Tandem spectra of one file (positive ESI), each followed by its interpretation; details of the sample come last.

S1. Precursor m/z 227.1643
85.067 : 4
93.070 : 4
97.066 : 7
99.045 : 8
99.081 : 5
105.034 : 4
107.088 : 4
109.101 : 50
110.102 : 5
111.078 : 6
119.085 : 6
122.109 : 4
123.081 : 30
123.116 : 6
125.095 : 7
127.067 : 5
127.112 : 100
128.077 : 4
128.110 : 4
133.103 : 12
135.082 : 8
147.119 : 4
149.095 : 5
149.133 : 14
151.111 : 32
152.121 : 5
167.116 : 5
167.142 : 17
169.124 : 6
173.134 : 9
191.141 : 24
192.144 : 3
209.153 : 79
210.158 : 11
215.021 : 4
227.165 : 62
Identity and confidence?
The ion is C13H23O3+. tR 169 s.
Peak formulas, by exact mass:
93.070: C7H9+
99.081: C6H11O+
109.101: C8H13+
119.085: C9H11+
123.081: C8H11O+
123.116: C9H15+
127.112: C8H15O+
149.133: C11H17+ loss of C2H6O3
151.111: C10H15O+ loss of C3H8O2
167.142: C11H19O+ loss of C2H4O2
209.153: C13H21O2+ loss of H2O
227.165: C13H23O3+ precursor

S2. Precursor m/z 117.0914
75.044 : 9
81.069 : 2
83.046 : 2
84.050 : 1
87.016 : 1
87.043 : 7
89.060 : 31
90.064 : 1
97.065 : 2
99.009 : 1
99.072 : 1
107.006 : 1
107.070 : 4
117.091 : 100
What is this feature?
Ion C6H13O2+, likely [M+H]+ of C6H12O2; structure open. tR 197 s.
Candidates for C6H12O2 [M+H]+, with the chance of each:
37% hexanoate, CCCCCC(=O)O
7% 4-Methylvaleric acid, CC(C)CCC(=O)O
4% 2-Methylvaleric Acid, CCCC(C)C(=O)O
3% 2,2-dimethylbutyric acid, CCC(C)(C)C(=O)O
3% 2-ethylbutyric acid, CCC(CC)C(=O)O
46% not listed
Peak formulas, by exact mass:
75.044: C3H7O2+ loss of C3H6
81.069: C6H9+ loss of 2 H2O
87.043: C4H7O2+ loss of C2H6
89.060: C4H9O2+ loss of C2H4
117.091: C6H13O2+ precursor

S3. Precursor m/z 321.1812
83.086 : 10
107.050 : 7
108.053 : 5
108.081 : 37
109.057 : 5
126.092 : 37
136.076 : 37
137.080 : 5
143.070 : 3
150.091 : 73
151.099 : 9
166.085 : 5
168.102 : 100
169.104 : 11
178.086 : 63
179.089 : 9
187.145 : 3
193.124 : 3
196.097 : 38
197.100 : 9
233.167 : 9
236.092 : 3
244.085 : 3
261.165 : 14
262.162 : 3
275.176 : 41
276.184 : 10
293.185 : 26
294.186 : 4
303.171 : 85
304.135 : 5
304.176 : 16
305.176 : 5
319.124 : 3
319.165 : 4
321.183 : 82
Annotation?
Ion C17H25N2O4+, likely [M+H]+ of C17H24N2O4; structure open. tR 200 s.
Peak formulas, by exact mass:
83.086: C6H11+
108.081: C7H10N+
136.076: C8H10NO+
150.091: C9H12NO+
168.102: C9H14NO2+
178.086: C10H12NO2+
196.097: C10H14NO3+
275.176: C16H23N2O2+ loss of CH2O2
293.185: C16H25N2O3+ loss of CO
303.171: C17H23N2O3+ loss of H2O
321.183: C17H25N2O4+ precursor

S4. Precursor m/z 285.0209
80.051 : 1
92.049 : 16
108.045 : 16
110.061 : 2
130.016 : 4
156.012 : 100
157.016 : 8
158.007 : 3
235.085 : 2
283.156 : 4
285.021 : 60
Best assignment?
Neutral formula C10H9ClN4O2S ([M+H]+); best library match Sulfachloropyridazine, SMILES Nc1ccc(S(=O)(=O)Nc2ccc(Cl)nn2)cc1. Ambiguous: Sulfaclozine (Nc1ccc(S(=O)(=O)Nc2cncc(Cl)n2)cc1) fits too. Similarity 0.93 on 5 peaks. tR 153 s.
Peak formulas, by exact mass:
92.049: C6H6N+
108.045: C6H6NO+
130.016: C4H5ClN3+
156.012: C6H6NO2S+
285.021: C10H10ClN4O2S+ precursor

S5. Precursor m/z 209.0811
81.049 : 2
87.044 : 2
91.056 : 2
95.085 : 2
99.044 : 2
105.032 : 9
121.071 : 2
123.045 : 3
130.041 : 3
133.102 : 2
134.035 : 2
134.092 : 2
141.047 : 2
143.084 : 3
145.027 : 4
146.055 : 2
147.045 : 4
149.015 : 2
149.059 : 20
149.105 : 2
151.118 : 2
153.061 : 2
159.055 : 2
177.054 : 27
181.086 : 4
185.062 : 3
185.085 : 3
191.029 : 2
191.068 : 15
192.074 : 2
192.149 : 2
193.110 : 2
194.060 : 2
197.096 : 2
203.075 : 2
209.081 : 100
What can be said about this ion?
The ion is C11H13O4+. tR 175 s.
Candidates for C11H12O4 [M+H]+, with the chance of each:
15% COC(=O)C1=CC2OC1(C)C1(CC1)C2=O
3% Sinapaldehyde, COc1cc(C=CC=O)cc(OC)c1O
3% 7a-methoxy-2,2-dimethyl-1-benzofuran-4,7-dione, COC12OC(C)(C)C=C1C(=O)C=CC2=O
79% not listed
Peak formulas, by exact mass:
87.044: C4H7O2+
95.085: C7H11+
99.044: C5H7O2+
123.045: C7H7O2+ loss of C4H6O2
149.059: C9H9O2+ loss of C2H4O2
177.054: C10H9O3+ loss of CH4O
181.086: C10H13O3+ loss of CO
209.081: C11H13O4+ precursor

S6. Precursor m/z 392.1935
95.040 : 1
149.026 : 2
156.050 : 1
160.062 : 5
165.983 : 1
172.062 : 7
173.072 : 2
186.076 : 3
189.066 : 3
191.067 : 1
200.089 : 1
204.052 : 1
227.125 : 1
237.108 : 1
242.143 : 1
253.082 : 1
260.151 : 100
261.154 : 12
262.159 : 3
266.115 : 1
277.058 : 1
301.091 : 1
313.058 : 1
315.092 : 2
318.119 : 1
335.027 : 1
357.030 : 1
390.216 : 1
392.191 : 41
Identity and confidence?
Ion C18H26N5O5+, likely [M+H]+ of C18H25N5O5; structure open. tR 166 s.
Candidates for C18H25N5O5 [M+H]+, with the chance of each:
19% CCCCCC(O)c1cnc2c3ncn(C4OC(CO)C(O)C4O)c3ncn12 (in silico)
12% CCCCCC(O)C#Cc1nc(N)c2ncn(C3OC(CO)C(O)C3O)c2n1
69% not listed
Peak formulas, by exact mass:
160.062: C7H6N5+
172.062: C8H6N5+
260.151: C13H18N5O+
392.191: C18H26N5O5+ precursor

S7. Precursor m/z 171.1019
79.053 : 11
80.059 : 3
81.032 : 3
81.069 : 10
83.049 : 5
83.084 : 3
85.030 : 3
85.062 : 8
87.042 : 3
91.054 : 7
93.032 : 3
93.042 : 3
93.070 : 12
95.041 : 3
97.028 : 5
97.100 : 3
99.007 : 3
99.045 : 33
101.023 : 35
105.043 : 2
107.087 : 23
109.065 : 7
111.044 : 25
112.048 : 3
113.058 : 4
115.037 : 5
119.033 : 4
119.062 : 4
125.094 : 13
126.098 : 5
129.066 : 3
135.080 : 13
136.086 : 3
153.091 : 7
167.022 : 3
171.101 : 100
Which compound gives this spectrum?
The ion is C9H15O3+. tR 235 s.
Peak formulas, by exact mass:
79.053: C6H7+ loss of C3H8O3
81.069: C6H9+ loss of C3H6O3
83.049: C5H7O+ loss of C4H8O2
83.084: C6H11+ loss of C3H4O3
91.054: C7H7+ loss of C2H8O3
93.070: C7H9+ loss of C2H6O3
97.028: C5H5O2+ loss of C4H10O
97.100: C7H13+ loss of C2H2O3
99.007: C4H3O3+ loss of C5H12
99.045: C5H7O2+ loss of C4H8O
101.023: C4H5O3+ loss of C5H10
109.065: C7H9O+ loss of C2H6O2
111.044: C6H7O2+ loss of C3H8O
135.080: C9H11O+ loss of 2 H2O
153.091: C9H13O2+ loss of H2O
171.101: C9H15O3+ precursor

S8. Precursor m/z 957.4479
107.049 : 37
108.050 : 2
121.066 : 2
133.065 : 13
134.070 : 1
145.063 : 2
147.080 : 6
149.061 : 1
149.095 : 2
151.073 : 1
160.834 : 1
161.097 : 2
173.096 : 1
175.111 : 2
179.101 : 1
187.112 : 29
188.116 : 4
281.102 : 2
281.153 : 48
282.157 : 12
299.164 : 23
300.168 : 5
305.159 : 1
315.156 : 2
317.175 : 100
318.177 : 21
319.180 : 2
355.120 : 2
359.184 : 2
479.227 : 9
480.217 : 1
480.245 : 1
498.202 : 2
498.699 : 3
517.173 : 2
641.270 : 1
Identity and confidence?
The ion is C50H69O18+. tR 181 s.
Candidates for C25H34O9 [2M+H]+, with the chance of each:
30% OCC1OC(OC(CCc2ccc(O)cc2)CC(O)CCc2ccc(O)cc2)C(O)C(O)C1O
70% not listed
Peak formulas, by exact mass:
107.049: C7H7O+
133.065: C9H9O+
147.080: C10H11O+
187.112: C13H15O+
281.153: C19H21O2+
299.164: C19H23O3+
317.175: C19H25O4+
479.227: C25H35O9+

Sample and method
Sample origin: Homo sapiens
MS platform: maXis
Study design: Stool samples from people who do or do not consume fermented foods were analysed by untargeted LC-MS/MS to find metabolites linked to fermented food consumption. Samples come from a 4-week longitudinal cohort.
Sample: material: feces
Study: Danone fermentation study
Tags: fecal, fermentation, fermented foods
MassIVE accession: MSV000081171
